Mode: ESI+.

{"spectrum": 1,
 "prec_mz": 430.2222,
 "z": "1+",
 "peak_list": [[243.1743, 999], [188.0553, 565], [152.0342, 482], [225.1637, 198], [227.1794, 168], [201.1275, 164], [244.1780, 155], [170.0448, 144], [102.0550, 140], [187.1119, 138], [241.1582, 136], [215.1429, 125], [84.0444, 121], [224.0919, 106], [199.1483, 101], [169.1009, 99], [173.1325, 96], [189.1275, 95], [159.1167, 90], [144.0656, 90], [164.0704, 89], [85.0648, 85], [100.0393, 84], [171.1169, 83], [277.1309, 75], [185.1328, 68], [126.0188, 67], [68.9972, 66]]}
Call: Likely formula C24H31NO6 ([M+H]+, ion C24H32NO6+). (p = 0.95). Elutes at 207 s.
Fragment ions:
  68.9972: C3HO2+
  84.0444: C4H6NO+
  85.0648: C5H9O+
  100.0393: C4H6NO2+
  102.0550: C4H8NO2+
  126.0188: C5H4NO3+
  144.0656: C6H10NO3+
  152.0342: C7H6NO3+
  164.0704: C9H10NO2+
  169.1009: C13H13+
  170.0448: C7H8NO4+
  171.1169: C13H15+
  185.1328: C14H17+
  187.1119: C13H15O+
  188.0553: C7H10NO5+
  189.1275: C13H17O+
  199.1483: C15H19+
  201.1275: C14H17O+
  215.1429: C15H19O+
  224.0919: C11H14NO4+
  225.1637: C17H21+
  227.1794: C17H23+
  241.1582: C17H21O+ (loss of C7H11NO5)
  243.1743: C17H23O+ (loss of C7H9NO5)

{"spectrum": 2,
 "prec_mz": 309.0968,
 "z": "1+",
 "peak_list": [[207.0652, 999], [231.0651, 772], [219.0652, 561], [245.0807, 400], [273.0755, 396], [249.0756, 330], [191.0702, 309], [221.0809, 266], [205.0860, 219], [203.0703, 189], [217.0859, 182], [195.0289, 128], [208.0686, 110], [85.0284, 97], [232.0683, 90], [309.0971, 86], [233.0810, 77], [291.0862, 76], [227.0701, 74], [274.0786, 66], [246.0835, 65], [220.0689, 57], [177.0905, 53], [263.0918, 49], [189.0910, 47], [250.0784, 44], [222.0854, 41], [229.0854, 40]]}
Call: Ion formula C15H17O7+; adduct and structure open. (p = 1.00). Elutes at 200 s.
Fragment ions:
  85.0284: C4H5O2+
  177.0905: C11H13O2+ (loss of C4H4O5)
  189.0910: C12H13O2+ (loss of C3H4O5)
  191.0702: C11H11O3+ (loss of C4H6O4)
  195.0289: C9H7O5+ (loss of C6H10O2)
  203.0703: C12H11O3+ (loss of C3H6O4)
  205.0860: C12H13O3+ (loss of C3H4O4)
  207.0652: C11H11O4+ (loss of C4H6O3)
  217.0859: C13H13O3+ (loss of C2H4O4)
  219.0652: C12H11O4+ (loss of C3H6O3)
  221.0809: C12H13O4+ (loss of C3H4O3)
  227.0701: C14H11O3+ (loss of CH6O4)
  229.0854: C14H13O3+ (loss of CH4O4)
  231.0651: C13H11O4+ (loss of C2H6O3)
  233.0810: C13H13O4+ (loss of C2H4O3)
  245.0807: C14H13O4+ (loss of CH2O2 + H2O)
  249.0756: C13H13O5+ (loss of C2H4O2)
  263.0918: C14H15O5+ (loss of CH2O2)
  273.0755: C15H13O5+ (loss of 2 H2O)
  291.0862: C15H15O6+ (loss of H2O)
  309.0971: C15H17O7+ precursor

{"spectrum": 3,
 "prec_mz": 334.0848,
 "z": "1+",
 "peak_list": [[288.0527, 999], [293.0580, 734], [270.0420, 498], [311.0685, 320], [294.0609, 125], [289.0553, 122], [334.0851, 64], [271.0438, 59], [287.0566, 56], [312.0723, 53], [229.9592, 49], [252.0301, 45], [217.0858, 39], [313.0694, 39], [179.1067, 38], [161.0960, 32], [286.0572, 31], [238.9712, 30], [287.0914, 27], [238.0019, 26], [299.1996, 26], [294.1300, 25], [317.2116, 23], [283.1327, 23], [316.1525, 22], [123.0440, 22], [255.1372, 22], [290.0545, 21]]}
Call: Unassigned. Elutes at 204 s.

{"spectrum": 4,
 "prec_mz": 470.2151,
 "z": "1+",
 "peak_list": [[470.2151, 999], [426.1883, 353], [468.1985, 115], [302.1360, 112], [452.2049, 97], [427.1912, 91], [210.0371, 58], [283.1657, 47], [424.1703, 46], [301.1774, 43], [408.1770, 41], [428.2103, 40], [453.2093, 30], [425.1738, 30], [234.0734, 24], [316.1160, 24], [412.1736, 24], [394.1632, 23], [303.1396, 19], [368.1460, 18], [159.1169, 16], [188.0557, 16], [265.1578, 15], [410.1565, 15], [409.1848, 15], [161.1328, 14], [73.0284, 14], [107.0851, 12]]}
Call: Likely formula C24H33NO7 ([M+Na]+, ion C24H33NNaO7+). (p = 0.93). Elutes at 204 s.
Fragment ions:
  73.0284: C3H5O2+
  188.0557: C7H10NO5+
  210.0371: C7H9NNaO5+
  234.0734: C10H13NNaO4+
  265.1578: C19H21O+
  301.1774: C17H26NaO3+ (loss of C7H7NO4)
  302.1360: C15H21NNaO4+ (loss of C9H12O3)
  316.1160: C15H19NNaO5+ (loss of C9H14O2)
  368.1460: C19H23NNaO5+ (loss of C5H10O2)
  394.1632: C21H25NNaO5+ (loss of C3H8O2)
  408.1770: C22H27NNaO5+ (loss of C2H6O2)
  410.1565: C21H25NNaO6+ (loss of C3H8O)
  412.1736: C21H27NNaO6+ (loss of C3H6O)
  426.1883: C22H29NNaO6+ (loss of C2H4O)
  452.2049: C24H31NNaO6+ (loss of H2O)
  470.2151: C24H33NNaO7+ precursor

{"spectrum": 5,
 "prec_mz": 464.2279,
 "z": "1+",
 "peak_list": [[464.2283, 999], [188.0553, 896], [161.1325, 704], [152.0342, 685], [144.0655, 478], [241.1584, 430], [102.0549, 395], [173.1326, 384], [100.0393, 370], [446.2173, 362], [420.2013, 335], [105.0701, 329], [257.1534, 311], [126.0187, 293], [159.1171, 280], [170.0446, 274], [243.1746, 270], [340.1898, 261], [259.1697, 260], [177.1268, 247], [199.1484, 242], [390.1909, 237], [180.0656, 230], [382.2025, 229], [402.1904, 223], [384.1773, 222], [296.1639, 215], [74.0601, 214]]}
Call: Ion formula C24H34NO8+; adduct and structure open. (p = 0.99). Elutes at 202 s.
Fragment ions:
  74.0601: C3H8NO+
  100.0393: C4H6NO2+
  102.0549: C4H8NO2+
  105.0701: C8H9+
  126.0187: C5H4NO3+
  144.0655: C6H10NO3+
  152.0342: C7H6NO3+
  170.0446: C7H8NO4+
  177.1268: C12H17O+
  180.0656: C9H10NO3+
  188.0553: C7H10NO5+
  199.1484: C15H19+
  241.1584: C17H21O+
  243.1746: C17H23O+
  257.1534: C17H21O2+
  259.1697: C17H23O2+
  296.1639: C19H22NO2+ (loss of C5H12O6)
  340.1898: C21H26NO3+ (loss of C3H8O5)
  382.2025: C23H28NO4+ (loss of CH6O4)
  384.1773: C19H28O8+•
  390.1909: C21H28NO6+ (loss of C3H6O2)
  402.1904: C22H28NO6+ (loss of C2H6O2)
  420.2013: C22H30NO7+ (loss of C2H4O)
  446.2173: C24H32NO7+ (loss of H2O)
  464.2283: C24H34NO8+ precursor

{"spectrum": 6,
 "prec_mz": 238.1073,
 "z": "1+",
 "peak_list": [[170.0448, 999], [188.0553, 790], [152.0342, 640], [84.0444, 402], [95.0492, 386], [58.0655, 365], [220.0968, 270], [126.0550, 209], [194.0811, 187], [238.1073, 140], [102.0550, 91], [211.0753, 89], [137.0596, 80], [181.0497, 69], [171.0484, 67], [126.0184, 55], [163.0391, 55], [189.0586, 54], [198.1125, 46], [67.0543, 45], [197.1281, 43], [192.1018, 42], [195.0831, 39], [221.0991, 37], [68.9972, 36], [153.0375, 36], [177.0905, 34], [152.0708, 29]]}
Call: Likely formula C12H15NO4 ([M+H]+, ion C12H16NO4+). (p = 0.94). Elutes at 200 s.
Fragment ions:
  58.0655: C3H8N+ (loss of C9H8O4)
  67.0543: C5H7+ (loss of C7H9NO4)
  84.0444: C4H6NO+ (loss of C8H10O3)
  95.0492: C6H7O+ (loss of C6H9NO3)
  102.0550: C4H8NO2+ (loss of C8H8O2)
  126.0184: C5H4NO3+ (loss of C7H12O)
  126.0550: C6H8NO2+ (loss of C6H8O2)
  137.0596: C8H9O2+ (loss of C4H7NO2)
  152.0342: C7H6NO3+ (loss of C5H10O)
  163.0391: C9H7O3+ (loss of C3H9NO)
  170.0448: C7H8NO4+ (loss of C5H8)
  181.0497: C9H9O4+ (loss of C3H7N)
  192.1018: C11H14NO2+ (loss of CH2O2)
  194.0811: C10H12NO3+ (loss of C2H4O)
  220.0968: C12H14NO3+ (loss of H2O)
  238.1073: C12H16NO4+ precursor

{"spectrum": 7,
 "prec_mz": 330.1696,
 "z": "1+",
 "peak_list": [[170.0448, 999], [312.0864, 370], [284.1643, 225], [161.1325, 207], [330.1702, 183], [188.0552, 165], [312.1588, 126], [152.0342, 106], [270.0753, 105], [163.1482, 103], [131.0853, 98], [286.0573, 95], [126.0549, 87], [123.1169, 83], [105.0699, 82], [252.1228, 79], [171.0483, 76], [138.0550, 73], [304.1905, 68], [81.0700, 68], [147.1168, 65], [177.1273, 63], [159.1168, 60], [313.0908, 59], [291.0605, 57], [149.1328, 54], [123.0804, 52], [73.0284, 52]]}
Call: Likely formula C19H23NO4 ([M+H]+, ion C19H24NO4+). (p = 0.90). Elutes at 212 s.
Fragment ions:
  73.0284: C3H5O2+
  81.0700: C6H9+
  105.0699: C8H9+
  123.0804: C8H11O+
  123.1169: C9H15+
  126.0549: C6H8NO2+
  131.0853: C10H11+ (loss of C9H13NO4)
  138.0550: C7H8NO2+ (loss of C12H16O2)
  147.1168: C11H15+ (loss of C8H9NO4)
  149.1328: C11H17+ (loss of C8H7NO4)
  152.0342: C7H6NO3+ (loss of C12H18O)
  163.1482: C12H19+ (loss of C7H5NO4)
  170.0448: C7H8NO4+ (loss of C12H16)
  177.1273: C12H17O+ (loss of C7H7NO3)
  252.1228: C13H18NO4+ (loss of C6H6)
  284.1643: C18H22NO2+ (loss of CH2O2)
  312.1588: C19H22NO3+ (loss of H2O)
  330.1702: C19H24NO4+ precursor

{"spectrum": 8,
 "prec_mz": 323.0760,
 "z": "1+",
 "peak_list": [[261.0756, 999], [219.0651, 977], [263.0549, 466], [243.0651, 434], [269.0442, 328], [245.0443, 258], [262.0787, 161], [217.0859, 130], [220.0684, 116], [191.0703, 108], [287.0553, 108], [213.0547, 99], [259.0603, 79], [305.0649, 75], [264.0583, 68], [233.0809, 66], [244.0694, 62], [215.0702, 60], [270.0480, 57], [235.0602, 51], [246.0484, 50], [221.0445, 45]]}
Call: Likely formula C15H14O8 ([M+H]+, ion C15H15O8+). (p = 0.99). Elutes at 199 s.
Structure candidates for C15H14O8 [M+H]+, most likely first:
  COc1cc(O)c(C(=O)O)c(C2=CC(=O)OC2(C)CC(=O)O)c1: 32%
  COc1cc(O)c2c(c1)C1(CC(=O)O)OC(=O)CC1(C)OC2=O: 8%
  COc1cc(O)c2c(c1)C(=CC(=O)O)C(C)(CC(=O)O)OC2=O: 6%
  something else: 54%
Fragment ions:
  191.0703: C11H11O3+ (loss of C4H4O5)
  213.0547: C13H9O3+ (loss of C2H6O5)
  215.0702: C13H11O3+ (loss of C2H4O5)
  217.0859: C13H13O3+ (loss of C2H2O5)
  219.0651: C12H11O4+ (loss of C3H4O4)
  221.0445: C11H9O5+ (loss of C4H6O3)
  233.0809: C13H13O4+ (loss of C2H2O4)
  235.0602: C12H11O5+ (loss of C3H4O3)
  243.0651: C14H11O4+ (loss of CH4O4)
  245.0443: C13H9O5+ (loss of C2H6O3)
  259.0603: C14H11O5+ (loss of CH2O2 + H2O)
  261.0756: C14H13O5+ (loss of CH2O3)
  263.0549: C13H11O6+ (loss of C2H4O2)
  269.0442: C15H9O5+ (loss of 3 H2O)
  287.0553: C15H11O6+ (loss of 2 H2O)
  305.0649: C15H13O7+ (loss of H2O)

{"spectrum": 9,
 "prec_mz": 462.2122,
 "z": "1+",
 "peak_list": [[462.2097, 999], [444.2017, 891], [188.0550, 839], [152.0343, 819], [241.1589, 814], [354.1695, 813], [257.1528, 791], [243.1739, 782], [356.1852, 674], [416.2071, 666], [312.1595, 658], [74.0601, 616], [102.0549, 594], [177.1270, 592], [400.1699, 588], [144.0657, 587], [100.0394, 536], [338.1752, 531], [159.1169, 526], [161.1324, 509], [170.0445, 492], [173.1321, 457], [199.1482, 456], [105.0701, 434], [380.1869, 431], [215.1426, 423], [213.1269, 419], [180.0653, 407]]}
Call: Likely formula C24H31NO8 ([M+H]+, ion C24H32NO8+). (p = 0.93). Elutes at 219 s.
Fragment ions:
  74.0601: C3H8NO+
  100.0394: C4H6NO2+
  102.0549: C4H8NO2+
  105.0701: C8H9+
  144.0657: C6H10NO3+
  152.0343: C7H6NO3+
  170.0445: C7H8NO4+
  177.1270: C12H17O+
  180.0653: C9H10NO3+
  188.0550: C7H10NO5+
  199.1482: C15H19+
  213.1269: C15H17O+
  215.1426: C15H19O+
  241.1589: C17H21O+
  243.1739: C17H23O+
  257.1528: C17H21O2+
  312.1595: C19H22NO3+ (loss of C5H10O5)
  338.1752: C21H24NO3+ (loss of C3H8O5)
  354.1695: C21H24NO4+ (loss of C3H8O4)
  356.1852: C21H26NO4+ (loss of C3H6O4)
  380.1869: C23H26NO4+ (loss of CH6O4)
  416.2071: C23H30NO6+ (loss of CH2O2)
  444.2017: C24H30NO7+ (loss of H2O)
  462.2097: C24H32NO8+ precursor

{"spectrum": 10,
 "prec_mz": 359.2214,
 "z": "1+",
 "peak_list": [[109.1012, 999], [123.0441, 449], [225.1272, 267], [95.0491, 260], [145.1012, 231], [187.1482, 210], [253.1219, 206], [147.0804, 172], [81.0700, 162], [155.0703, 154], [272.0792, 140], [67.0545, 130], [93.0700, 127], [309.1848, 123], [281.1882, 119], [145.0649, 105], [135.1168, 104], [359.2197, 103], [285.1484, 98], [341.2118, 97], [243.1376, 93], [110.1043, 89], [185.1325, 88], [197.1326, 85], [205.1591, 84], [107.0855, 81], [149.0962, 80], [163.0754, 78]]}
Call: Ion formula C22H31O4+; adduct and structure open. Class: Prenol lipids. (p = 1.00). Elutes at 209 s.
Fragment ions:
  67.0545: C5H7+
  81.0700: C6H9+
  93.0700: C7H9+
  95.0491: C6H7O+
  107.0855: C8H11+
  109.1012: C8H13+
  123.0441: C7H7O2+
  135.1168: C10H15+
  145.0649: C10H9O+
  145.1012: C11H13+
  147.0804: C10H11O+
  149.0962: C10H13O+
  155.0703: C8H11O3+
  163.0754: C10H11O2+ (loss of C12H20O2)
  185.1325: C14H17+ (loss of C8H14O4)
  187.1482: C14H19+ (loss of C8H12O4)
  197.1326: C15H17+ (loss of C7H14O4)
  205.1591: C14H21O+ (loss of C8H10O3)
  225.1272: C16H17O+ (loss of C6H14O3)
  243.1376: C16H19O2+ (loss of C6H12O2)
  285.1484: C18H21O3+ (loss of C4H10O)
  309.1848: C21H25O2+ (loss of CH6O2)
  341.2118: C22H29O3+ (loss of H2O)
  359.2197: C22H31O4+ precursor

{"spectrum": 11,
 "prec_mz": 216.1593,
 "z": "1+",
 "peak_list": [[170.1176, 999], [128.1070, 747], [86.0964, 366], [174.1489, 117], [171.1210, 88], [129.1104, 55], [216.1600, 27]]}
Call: Best structure, with high confidence: Ethyl 3-(N-butylacetamido)propionate, CCCCN(CCC(=O)OCC)C(C)=O (C11H21NO3, [M+H]+). Class: Carboxylic acids and derivatives. (p = 0.95). Elutes at 224 s.
Structure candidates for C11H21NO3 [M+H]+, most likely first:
  Ethyl 3-(N-butylacetamido)propionate, CCCCN(CCC(=O)OCC)C(C)=O: 95%
  something else: 5%
Fragment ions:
  86.0964: C5H12N+ (loss of C6H10O3)
  128.1070: C7H14NO+ from *CN(CCCC)C(C)=O
  170.1176: C9H16NO2+ (loss of C2H6O)
  174.1489: C9H20NO2+ (loss of C2H2O)
  216.1600: C11H22NO3+ precursor

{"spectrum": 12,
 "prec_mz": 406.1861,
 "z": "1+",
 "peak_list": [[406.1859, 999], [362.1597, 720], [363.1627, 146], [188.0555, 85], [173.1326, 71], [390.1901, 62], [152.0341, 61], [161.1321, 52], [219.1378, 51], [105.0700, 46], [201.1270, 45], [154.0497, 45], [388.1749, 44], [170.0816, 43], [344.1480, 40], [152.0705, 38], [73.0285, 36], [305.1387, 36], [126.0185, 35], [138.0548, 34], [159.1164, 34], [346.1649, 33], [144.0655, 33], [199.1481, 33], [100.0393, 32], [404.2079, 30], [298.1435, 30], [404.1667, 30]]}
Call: Likely formula C21H27NO7 ([M+H]+, ion C21H28NO7+). (p = 0.95). Elutes at 205 s.
Fragment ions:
  73.0285: C3H5O2+
  100.0393: C4H6NO2+
  105.0700: C8H9+
  126.0185: C5H4NO3+
  138.0548: C7H8NO2+
  144.0655: C6H10NO3+
  152.0341: C7H6NO3+
  152.0705: C8H10NO2+
  154.0497: C7H8NO3+
  170.0816: C8H12NO3+
  188.0555: C7H10NO5+
  199.1481: C15H19+
  201.1270: C14H17O+
  219.1378: C14H19O2+ (loss of C7H9NO5)
  298.1435: C18H20NO3+ (loss of C3H8O4)
  305.1387: C17H21O5+ (loss of C4H7NO2)
  346.1649: C19H24NO5+ (loss of C2H4O2)
  362.1597: C19H24NO6+ (loss of C2H4O)
  388.1749: C21H26NO6+ (loss of H2O)
  406.1859: C21H28NO7+ precursor

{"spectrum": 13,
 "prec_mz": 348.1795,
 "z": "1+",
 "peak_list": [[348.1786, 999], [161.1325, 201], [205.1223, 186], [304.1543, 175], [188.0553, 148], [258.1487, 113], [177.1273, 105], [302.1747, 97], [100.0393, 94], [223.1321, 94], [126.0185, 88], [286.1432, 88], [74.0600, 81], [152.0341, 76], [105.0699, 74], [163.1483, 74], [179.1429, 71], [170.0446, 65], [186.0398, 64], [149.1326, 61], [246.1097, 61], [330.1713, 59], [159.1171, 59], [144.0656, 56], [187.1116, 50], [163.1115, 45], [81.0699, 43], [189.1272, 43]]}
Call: Ion formula C19H26NO5+; adduct and structure open. (p = 1.00). Elutes at 221 s.
Fragment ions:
  74.0600: C3H8NO+
  81.0699: C6H9+
  100.0393: C4H6NO2+
  105.0699: C8H9+
  126.0185: C5H4NO3+
  144.0656: C6H10NO3+
  149.1326: C11H17+ (loss of C8H9NO5)
  152.0341: C7H6NO3+ (loss of C12H20O2)
  163.1115: C11H15O+ (loss of C8H11NO4)
  163.1483: C12H19+ (loss of C7H7NO5)
  170.0446: C7H8NO4+ (loss of C12H18O)
  177.1273: C12H17O+ (loss of C7H9NO4)
  179.1429: C12H19O+ (loss of C7H7NO4)
  186.0398: C7H8NO5+ (loss of C12H18)
  187.1116: C13H15O+ (loss of C6H11NO4)
  188.0553: C7H10NO5+ (loss of C12H16)
  189.1272: C13H17O+ (loss of C6H9NO4)
  205.1223: C13H17O2+ (loss of C6H9NO3)
  223.1321: C13H19O3+ (loss of C6H7NO2)
  258.1487: C16H20NO2+ (loss of C3H6O3)
  286.1432: C17H20NO3+ (loss of C2H6O2)
  302.1747: C18H24NO3+ (loss of CH2O2)
  304.1543: C17H22NO4+ (loss of C2H4O)
  348.1786: C19H26NO5+ precursor

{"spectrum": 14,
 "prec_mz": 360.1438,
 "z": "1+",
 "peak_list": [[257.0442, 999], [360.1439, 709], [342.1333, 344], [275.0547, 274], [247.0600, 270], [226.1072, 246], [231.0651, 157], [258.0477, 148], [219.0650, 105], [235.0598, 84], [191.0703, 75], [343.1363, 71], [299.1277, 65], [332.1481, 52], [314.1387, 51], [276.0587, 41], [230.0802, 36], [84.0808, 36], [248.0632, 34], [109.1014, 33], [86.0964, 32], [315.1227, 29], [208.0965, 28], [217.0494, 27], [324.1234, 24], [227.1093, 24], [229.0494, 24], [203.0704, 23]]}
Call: Likely formula C19H21NO6 ([M+H]+, ion C19H22NO6+). (p = 0.82). Elutes at 214 s.
Fragment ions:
  191.0703: C11H11O3+ (loss of C8H11NO3)
  219.0650: C12H11O4+ (loss of C7H11NO2)
  226.1072: C11H16NO4+ (loss of C8H6O2)
  231.0651: C13H11O4+ (loss of C6H11NO2)
  235.0598: C12H11O5+ (loss of C7H11NO)
  247.0600: C13H11O5+ (loss of C6H11NO)
  257.0442: C14H9O5+ (loss of C5H13NO)
  275.0547: C14H11O6+ (loss of C5H11N)
  299.1277: C18H19O4+ (loss of CH3NO2)
  314.1387: C18H20NO4+ (loss of CH2O2)
  342.1333: C19H20NO5+ (loss of H2O)
  360.1439: C19H22NO6+ precursor

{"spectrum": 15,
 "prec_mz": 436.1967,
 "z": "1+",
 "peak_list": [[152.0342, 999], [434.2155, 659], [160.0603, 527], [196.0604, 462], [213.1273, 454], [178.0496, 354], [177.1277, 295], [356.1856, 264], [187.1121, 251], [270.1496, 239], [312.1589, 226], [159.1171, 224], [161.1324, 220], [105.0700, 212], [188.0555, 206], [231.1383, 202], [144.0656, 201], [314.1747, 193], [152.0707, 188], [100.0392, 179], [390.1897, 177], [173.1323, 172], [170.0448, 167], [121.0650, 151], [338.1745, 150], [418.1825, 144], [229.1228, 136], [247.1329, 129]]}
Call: Likely formula C22H29NO8 ([M+H]+, ion C22H30NO8+). (p = 0.98). Elutes at 207 s.
Structure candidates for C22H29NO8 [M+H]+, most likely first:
  CN1C(=O)C(C(=O)C2(C(=O)O)C(C=CCO)C=CC3CC(CO)CCC32)=C(O)C1CO (in silico): 13%
  CN1C(=O)C(=C(O)C2(C)C(C=CCO)C=CC3CC(O)(C(=O)O)CCC32)C(=O)C1CO (in silico): 3%
  CC(O)C1NC(=O)C(=C(O)C2(C(=O)O)C(C=CCO)C=CC3CC(CO)CCC32)C1=O (in silico): 3%
  something else: 81%
Fragment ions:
  100.0392: C4H6NO2+
  105.0700: C8H9+
  121.0650: C8H9O+
  144.0656: C6H10NO3+
  152.0342: C7H6NO3+
  152.0707: C8H10NO2+
  160.0603: C6H10NO4+
  170.0448: C7H8NO4+
  177.1277: C12H17O+
  178.0496: C9H8NO3+
  187.1121: C13H15O+
  188.0555: C7H10NO5+
  196.0604: C9H10NO4+
  213.1273: C15H17O+
  229.1228: C15H17O2+
  231.1383: C15H19O2+
  247.1329: C15H19O3+ (loss of C7H11NO5)
  270.1496: C17H20NO2+ (loss of C5H10O6)
  312.1589: C19H22NO3+ (loss of C3H8O5)
  314.1747: C19H24NO3+ (loss of C3H6O5)
  338.1745: C21H24NO3+ (loss of CH6O5)
  356.1856: C21H26NO4+ (loss of CH4O4)

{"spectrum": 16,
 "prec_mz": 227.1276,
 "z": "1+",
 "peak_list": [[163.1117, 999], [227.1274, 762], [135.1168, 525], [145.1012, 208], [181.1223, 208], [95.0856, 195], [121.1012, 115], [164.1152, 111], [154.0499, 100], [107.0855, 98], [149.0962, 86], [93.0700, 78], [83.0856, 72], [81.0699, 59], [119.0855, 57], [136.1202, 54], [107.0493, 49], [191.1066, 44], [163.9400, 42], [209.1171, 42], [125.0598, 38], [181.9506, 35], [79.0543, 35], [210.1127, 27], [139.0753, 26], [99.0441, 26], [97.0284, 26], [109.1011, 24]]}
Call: Likely formula C12H18O4 ([M+H]+, ion C12H19O4+). (p = 0.91). Elutes at 207 s.
Fragment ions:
  81.0699: C6H9+ (loss of C6H10O4)
  83.0856: C6H11+ (loss of C6H8O4)
  93.0700: C7H9+ (loss of C5H10O4)
  95.0856: C7H11+ (loss of C5H8O4)
  107.0493: C7H7O+ (loss of C5H12O3)
  107.0855: C8H11+ (loss of C4H8O4)
  119.0855: C9H11+ (loss of C3H8O4)
  121.1012: C9H13+ (loss of C3H6O4)
  135.1168: C10H15+ (loss of C2H4O4)
  145.1012: C11H13+ (loss of CH6O4)
  149.0962: C10H13O+ (loss of C2H6O3)
  163.1117: C11H15O+ (loss of CH2O2 + H2O)
  181.1223: C11H17O2+ (loss of CH2O2)
  191.1066: C12H15O2+ (loss of 2 H2O)
  209.1171: C12H17O3+ (loss of H2O)
  227.1274: C12H19O4+ precursor

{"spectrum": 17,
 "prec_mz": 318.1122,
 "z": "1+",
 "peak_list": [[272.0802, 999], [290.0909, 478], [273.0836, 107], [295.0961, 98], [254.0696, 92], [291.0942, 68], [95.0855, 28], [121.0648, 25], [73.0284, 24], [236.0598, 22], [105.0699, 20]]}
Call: Not annotated. Elutes at 209 s.

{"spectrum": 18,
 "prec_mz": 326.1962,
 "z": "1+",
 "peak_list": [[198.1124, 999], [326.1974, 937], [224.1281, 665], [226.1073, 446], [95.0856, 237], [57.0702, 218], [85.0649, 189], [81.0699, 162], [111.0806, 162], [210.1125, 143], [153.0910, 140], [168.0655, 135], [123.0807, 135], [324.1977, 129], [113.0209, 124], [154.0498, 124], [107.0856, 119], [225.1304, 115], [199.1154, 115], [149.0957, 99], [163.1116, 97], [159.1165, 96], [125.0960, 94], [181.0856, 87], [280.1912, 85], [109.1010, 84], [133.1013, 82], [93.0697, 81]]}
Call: Ion formula C17H28NO5+; adduct and structure open. (p = 0.97). Elutes at 221 s.
Fragment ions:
  57.0702: C4H9+
  81.0699: C6H9+
  85.0649: C5H9O+
  93.0697: C7H9+
  95.0856: C7H11+
  107.0856: C8H11+
  109.1010: C8H13+
  111.0806: C7H11O+
  123.0807: C8H11O+
  125.0960: C8H13O+
  133.1013: C10H13+ (loss of C7H15NO5)
  149.0957: C10H13O+ (loss of C7H15NO4)
  153.0910: C9H13O2+ (loss of C8H15NO3)
  154.0498: C7H8NO3+ (loss of C10H20O2)
  163.1116: C11H15O+ (loss of C6H13NO4)
  168.0655: C8H10NO3+ (loss of C9H18O2)
  181.0856: C10H13O3+ (loss of C7H15NO2)
  198.1124: C10H16NO3+ (loss of C7H12O2)
  210.1125: C11H16NO3+ (loss of C6H12O2)
  224.1281: C12H18NO3+ (loss of C5H10O2)
  226.1073: C11H16NO4+ (loss of C6H12O)
  280.1912: C16H26NO3+ (loss of CH2O2)
  326.1974: C17H28NO5+ precursor

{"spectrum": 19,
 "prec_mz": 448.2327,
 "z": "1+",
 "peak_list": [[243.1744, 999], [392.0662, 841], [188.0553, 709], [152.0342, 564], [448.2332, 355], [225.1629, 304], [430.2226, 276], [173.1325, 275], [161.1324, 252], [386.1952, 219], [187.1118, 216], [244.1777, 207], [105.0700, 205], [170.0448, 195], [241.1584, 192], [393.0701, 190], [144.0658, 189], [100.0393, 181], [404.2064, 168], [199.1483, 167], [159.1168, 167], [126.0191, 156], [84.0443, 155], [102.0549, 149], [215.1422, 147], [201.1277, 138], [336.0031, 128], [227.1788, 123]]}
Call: Likely formula C24H33NO7 ([M+H]+, ion C24H34NO7+). (p = 0.94). Elutes at 209 s.
Fragment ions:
  84.0443: C4H6NO+
  100.0393: C4H6NO2+
  102.0549: C4H8NO2+
  105.0700: C8H9+
  126.0191: C5H4NO3+
  144.0658: C6H10NO3+
  152.0342: C7H6NO3+
  170.0448: C7H8NO4+
  187.1118: C13H15O+
  188.0553: C7H10NO5+
  199.1483: C15H19+
  201.1277: C14H17O+
  215.1422: C15H19O+
  225.1629: C17H21+
  227.1788: C17H23+
  241.1584: C17H21O+
  243.1744: C17H23O+
  386.1952: C22H28NO5+ (loss of C2H6O2)
  404.2064: C22H30NO6+ (loss of C2H4O)
  430.2226: C24H32NO6+ (loss of H2O)
  448.2332: C24H34NO7+ precursor

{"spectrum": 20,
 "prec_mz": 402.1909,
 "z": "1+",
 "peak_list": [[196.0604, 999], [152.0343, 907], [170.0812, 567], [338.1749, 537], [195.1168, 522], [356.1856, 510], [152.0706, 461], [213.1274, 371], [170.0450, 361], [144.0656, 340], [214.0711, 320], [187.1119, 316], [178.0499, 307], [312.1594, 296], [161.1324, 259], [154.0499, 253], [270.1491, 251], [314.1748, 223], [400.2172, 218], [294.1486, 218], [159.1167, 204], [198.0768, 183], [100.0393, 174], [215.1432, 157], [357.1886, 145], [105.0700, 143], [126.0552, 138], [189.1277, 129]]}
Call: Likely formula C22H27NO6 ([M+H]+, ion C22H28NO6+). (p = 0.97). Elutes at 209 s.
Fragment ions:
  100.0393: C4H6NO2+
  105.0700: C8H9+
  126.0552: C6H8NO2+
  144.0656: C6H10NO3+
  152.0343: C7H6NO3+
  152.0706: C8H10NO2+
  154.0499: C7H8NO3+
  170.0450: C7H8NO4+
  170.0812: C8H12NO3+
  178.0499: C9H8NO3+
  187.1119: C13H15O+
  189.1277: C13H17O+
  195.1168: C15H15+
  196.0604: C9H10NO4+
  198.0768: C9H12NO4+
  213.1274: C15H17O+ (loss of C7H11NO5)
  214.0711: C9H12NO5+ (loss of C13H16O)
  215.1432: C15H19O+ (loss of C7H9NO5)
  270.1491: C17H20NO2+ (loss of C5H8O4)
  294.1486: C19H20NO2+ (loss of C3H8O4)
  312.1594: C19H22NO3+ (loss of C3H6O3)
  314.1748: C19H24NO3+ (loss of C3H4O3)
  338.1749: C21H24NO3+ (loss of CH2O2 + H2O)
  356.1856: C21H26NO4+ (loss of CH2O2)

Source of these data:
Listed for the study as a whole: Alternaria sp. CIGOM4, Penicillium echinulatum CONTIG4, Biatriospora sp. CIGOM2, Penicillium sp. CIGOM10
Acquired on: Q Exactive Plus
Study design: Fungal strains from deep-sea sediments of the Gulf of Mexico were grown on rice medium under different temperature and light conditions (OSMAC) to explore chemical diversity and antimicrobial potential. Extracts were profiled by LC-MS/MS and molecular networking.
Sample metadata: extract: methanol-chloroform 1:1, defatted with hexane; material: fungal solid rice culture extract
Project: SELECTED DEEP SEA SEDIMENT FUNGI CIGOM 20211012
MassIVE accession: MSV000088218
